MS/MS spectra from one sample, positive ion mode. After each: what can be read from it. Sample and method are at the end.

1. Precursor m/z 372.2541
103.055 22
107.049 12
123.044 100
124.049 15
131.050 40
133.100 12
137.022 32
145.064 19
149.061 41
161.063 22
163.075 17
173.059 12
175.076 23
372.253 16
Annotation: Ion formula C23H34NO3+; adduct and structure open. Confidence 0.99. Elutes at 399 s.
Peak formulas, by exact mass: 372.253 C23H34NO3+ precursor | 175.076 C11H11O2+ | 173.059 C11H9O2+ | 163.075 C10H11O2+ | 145.064 C10H9O+ | 133.100 C10H13+ | 131.050 C9H7O+ | 123.044 C7H7O2+ | 107.049 C7H7O+ | 103.055 C8H7+

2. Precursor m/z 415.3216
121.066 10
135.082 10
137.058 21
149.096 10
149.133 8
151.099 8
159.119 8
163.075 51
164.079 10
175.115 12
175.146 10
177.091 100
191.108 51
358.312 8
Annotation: Ion formula C27H43O3+; adduct and structure open. Confidence 0.97. Elutes at 402 s.
Peak formulas, by exact mass: 191.108 C12H15O2+ | 177.091 C11H13O2+ | 163.075 C10H11O2+ | 149.133 C11H17+ | 149.096 C10H13O+

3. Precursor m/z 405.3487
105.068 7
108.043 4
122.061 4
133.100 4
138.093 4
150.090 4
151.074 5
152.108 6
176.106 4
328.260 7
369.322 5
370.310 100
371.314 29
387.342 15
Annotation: Ion formula C25H45N2O2+; adduct and structure open. Confidence 0.91. Elutes at 415 s.
Peak formulas, by exact mass: 370.310 C25H40NO+ (H2O + NH3 lost) | 152.108 C9H14NO+

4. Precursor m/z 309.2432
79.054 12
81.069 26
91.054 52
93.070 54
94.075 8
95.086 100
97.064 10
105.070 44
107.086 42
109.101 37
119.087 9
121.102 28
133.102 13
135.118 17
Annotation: Ion formula C19H33O3+; adduct and structure open. Confidence 0.99. Elutes at 418 s.
Peak formulas, by exact mass: 135.118 C10H15+ | 133.102 C10H13+ | 121.102 C9H13+ | 109.101 C8H13+ | 107.086 C8H11+ | 105.070 C8H9+ | 97.064 C6H9O+ | 95.086 C7H11+ | 93.070 C7H9+ | 91.054 C7H7+ | 81.069 C6H9+ | 79.054 C6H7+

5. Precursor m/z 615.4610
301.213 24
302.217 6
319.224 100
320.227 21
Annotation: Ion formula C36H64NaO6+; adduct and structure open. Class: Fatty Acyls. Confidence 0.96. Elutes at 431 s.
Peak formulas, by exact mass: 319.224 C18H32NaO3+ | 301.213 C18H30NaO2+

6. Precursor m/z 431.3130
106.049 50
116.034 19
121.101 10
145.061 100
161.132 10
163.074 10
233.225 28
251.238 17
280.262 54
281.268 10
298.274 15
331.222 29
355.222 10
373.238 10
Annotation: Ion C22H43N2O6+, likely [M+H]+ of C22H42N2O6; structure open. Class: Carboxylic acids and derivatives. Confidence 0.96. Elutes at 432 s.
Peak formulas, by exact mass: 331.222 C16H31N2O5+ | 298.274 C18H36NO2+ | 251.238 C17H31O+ | 161.132 C12H17+ | 145.061 C5H9N2O3+ | 121.101 C9H13+ | 116.034 C4H6NO3+ | 106.049 C3H8NO3+
Candidates for C22H42N2O6 [M+H]+, with the chance of each: N-3-hydroxy-13-methyl-hexadecanoyl glycyl-serine, CC(C)CCCCCCCCCCCC(O)CC(=O)NCC(=O)NC(CO)C(=O)O 30% | CCCCCCCCCCCCCCC(O)CC(=O)NCC(=O)NC(CO)C(=O)O (in silico) 5% | not listed 65%

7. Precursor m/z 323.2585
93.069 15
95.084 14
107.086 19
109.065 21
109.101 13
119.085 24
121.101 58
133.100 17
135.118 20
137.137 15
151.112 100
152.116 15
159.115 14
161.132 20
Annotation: Ion formula C20H35O3+; adduct and structure open. Confidence 1.00. Elutes at 439 s.
Peak formulas, by exact mass: 161.132 C12H17+ | 151.112 C10H15O+ | 135.118 C10H15+ | 121.101 C9H13+ | 119.085 C9H11+ | 109.101 C8H13+ | 109.065 C7H9O+ | 107.086 C8H11+ | 93.069 C7H9+

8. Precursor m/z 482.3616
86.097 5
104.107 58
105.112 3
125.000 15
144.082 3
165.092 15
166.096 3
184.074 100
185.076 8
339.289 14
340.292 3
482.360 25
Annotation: [M+H]+ of C24H52NO6P. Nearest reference: LPC O-16:0; the fit is partial. The spectrum gives chain length, not branching or attachment site. Elutes at 445 s.
Peak formulas, by exact mass: 482.360 C24H53NO6P+ precursor | 184.074 C5H15NO4P+ | 125.000 C2H6O4P+ | 104.107 C5H14NO+ | 86.097 C5H12N+

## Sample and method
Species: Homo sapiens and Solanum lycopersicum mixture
Acquired on: maXis
Study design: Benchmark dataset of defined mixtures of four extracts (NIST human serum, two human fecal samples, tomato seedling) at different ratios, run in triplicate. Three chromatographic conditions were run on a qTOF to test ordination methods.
Extract: 70/30 methanol/water, SPE Oasis HLB
Material: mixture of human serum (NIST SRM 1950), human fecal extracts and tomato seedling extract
Serum percent: 0
Project: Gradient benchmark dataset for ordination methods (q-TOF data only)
